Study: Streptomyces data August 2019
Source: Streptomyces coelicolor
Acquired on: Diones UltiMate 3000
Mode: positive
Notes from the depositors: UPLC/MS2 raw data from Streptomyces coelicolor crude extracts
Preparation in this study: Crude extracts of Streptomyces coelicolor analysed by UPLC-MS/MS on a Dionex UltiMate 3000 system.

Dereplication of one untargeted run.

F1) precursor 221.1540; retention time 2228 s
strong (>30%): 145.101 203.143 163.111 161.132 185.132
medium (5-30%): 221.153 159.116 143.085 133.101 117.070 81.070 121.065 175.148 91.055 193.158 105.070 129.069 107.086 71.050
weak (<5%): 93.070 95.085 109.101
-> Likely formula C14H20O2 ([M+H]+, ion C14H21O2+). (p = 0.70)

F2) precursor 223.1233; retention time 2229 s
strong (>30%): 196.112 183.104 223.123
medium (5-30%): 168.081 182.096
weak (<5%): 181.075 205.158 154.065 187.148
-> Likely formula C15H14N2 ([M+H]+, ion C15H15N2+). (p = 0.98)

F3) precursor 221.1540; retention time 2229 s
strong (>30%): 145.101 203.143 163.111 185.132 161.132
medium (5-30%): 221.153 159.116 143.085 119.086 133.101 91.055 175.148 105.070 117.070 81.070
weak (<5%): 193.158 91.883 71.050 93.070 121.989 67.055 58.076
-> Likely formula C14H20O2 ([M+H]+, ion C14H21O2+). (p = 0.70)

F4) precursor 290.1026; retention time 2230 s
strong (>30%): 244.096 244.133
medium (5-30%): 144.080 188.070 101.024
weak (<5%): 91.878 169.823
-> Likely formula C15H15NO5 ([M+H]+, ion C15H16NO5+). (p = 0.97)

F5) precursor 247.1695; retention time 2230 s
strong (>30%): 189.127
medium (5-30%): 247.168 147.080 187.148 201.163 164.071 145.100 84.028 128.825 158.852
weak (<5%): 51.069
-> The ion is C16H23O2+. (p = 0.94).
Possible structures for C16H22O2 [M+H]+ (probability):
  1-[2,4-di(propan-2-yl)phenyl]butane-1,3-dione, CC(=O)CC(=O)c1ccc(C(C)C)cc1C(C)C (39%)
  tetradeca-3,5,7,9,11-pentaenyl acetate, CCC=CC=CC=CC=CC=CCCOC(C)=O (6%)
  none of these (55%)

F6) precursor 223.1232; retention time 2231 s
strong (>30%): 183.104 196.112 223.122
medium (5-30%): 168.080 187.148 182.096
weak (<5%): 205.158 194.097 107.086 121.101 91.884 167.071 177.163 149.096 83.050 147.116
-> Likely formula C15H14N2 ([M+H]+, ion C15H15N2+). (p = 0.98)

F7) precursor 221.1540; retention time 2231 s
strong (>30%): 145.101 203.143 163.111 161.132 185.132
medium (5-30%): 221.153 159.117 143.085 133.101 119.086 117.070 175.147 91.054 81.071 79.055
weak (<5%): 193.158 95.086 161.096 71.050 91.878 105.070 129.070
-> The ion is C14H21O2+. (p = 1.00)

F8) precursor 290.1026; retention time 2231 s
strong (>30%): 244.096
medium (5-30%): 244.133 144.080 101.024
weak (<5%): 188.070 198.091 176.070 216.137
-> Likely formula C15H15NO5 ([M+H]+, ion C15H16NO5+). (p = 0.97)

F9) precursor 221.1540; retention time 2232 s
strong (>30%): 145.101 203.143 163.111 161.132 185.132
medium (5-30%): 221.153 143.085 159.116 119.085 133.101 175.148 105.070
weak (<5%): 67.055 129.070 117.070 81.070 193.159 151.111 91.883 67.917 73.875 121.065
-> Likely formula C14H20O2 ([M+H]+, ion C14H21O2+). (p = 0.70)

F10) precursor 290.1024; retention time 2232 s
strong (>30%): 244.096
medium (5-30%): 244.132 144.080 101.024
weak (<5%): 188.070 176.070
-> Likely formula C15H15NO5 ([M+H]+, ion C15H16NO5+). (p = 0.97)

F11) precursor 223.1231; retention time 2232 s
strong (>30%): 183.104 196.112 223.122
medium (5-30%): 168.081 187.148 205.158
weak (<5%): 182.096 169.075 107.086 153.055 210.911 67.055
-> Likely formula C15H14N2 ([M+H]+, ion C15H15N2+). (p = 0.98)

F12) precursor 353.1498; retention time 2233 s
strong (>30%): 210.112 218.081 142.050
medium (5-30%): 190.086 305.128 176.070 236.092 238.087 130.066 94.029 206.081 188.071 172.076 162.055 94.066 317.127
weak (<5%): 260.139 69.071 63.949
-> Likely formula C20H20N2O4 ([M+H]+, ion C20H21N2O4+). (p = 0.91)

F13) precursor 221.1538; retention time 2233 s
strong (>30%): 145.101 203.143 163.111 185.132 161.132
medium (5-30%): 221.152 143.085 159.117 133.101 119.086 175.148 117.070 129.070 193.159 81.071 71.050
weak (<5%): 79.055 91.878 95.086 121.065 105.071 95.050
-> Likely formula C14H20O2 ([M+H]+, ion C14H21O2+). (p = 0.70)

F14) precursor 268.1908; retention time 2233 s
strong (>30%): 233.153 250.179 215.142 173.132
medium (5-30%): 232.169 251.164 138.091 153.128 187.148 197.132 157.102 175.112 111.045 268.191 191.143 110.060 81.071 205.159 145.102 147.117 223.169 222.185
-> Likely formula C15H25NO3 ([M+H]+, ion C15H26NO3+). (p = 0.83)

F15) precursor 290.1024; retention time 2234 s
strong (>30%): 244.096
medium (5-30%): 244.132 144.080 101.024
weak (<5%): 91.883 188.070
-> Likely formula C15H15NO5 ([M+H]+, ion C15H16NO5+). (p = 0.97)

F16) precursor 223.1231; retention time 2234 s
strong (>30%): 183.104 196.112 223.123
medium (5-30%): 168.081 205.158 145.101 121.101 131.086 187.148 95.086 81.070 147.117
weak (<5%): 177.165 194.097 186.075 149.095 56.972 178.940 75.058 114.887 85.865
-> Likely formula C15H14N2 ([M+H]+, ion C15H15N2+). (p = 0.95)

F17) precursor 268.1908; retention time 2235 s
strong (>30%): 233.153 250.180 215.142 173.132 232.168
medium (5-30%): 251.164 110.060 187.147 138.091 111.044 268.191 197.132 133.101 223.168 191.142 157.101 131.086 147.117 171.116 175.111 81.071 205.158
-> Likely formula C15H25NO3 ([M+H]+, ion C15H26NO3+). (p = 0.83)

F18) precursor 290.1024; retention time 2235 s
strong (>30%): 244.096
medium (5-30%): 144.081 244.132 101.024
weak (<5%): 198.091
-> Likely formula C15H15NO5 ([M+H]+, ion C15H16NO5+). (p = 0.97)

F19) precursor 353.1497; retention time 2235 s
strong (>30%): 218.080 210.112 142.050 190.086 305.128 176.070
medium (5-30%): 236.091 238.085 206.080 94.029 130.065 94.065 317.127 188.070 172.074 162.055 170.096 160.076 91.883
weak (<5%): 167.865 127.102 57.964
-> Likely formula C20H20N2O4 ([M+H]+, ion C20H21N2O4+). (p = 0.92)

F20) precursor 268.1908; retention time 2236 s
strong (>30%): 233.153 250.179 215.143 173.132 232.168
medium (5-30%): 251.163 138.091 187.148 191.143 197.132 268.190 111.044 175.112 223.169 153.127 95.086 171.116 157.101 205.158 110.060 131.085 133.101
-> Likely formula C15H25NO3 ([M+H]+, ion C15H26NO3+). (p = 0.84)
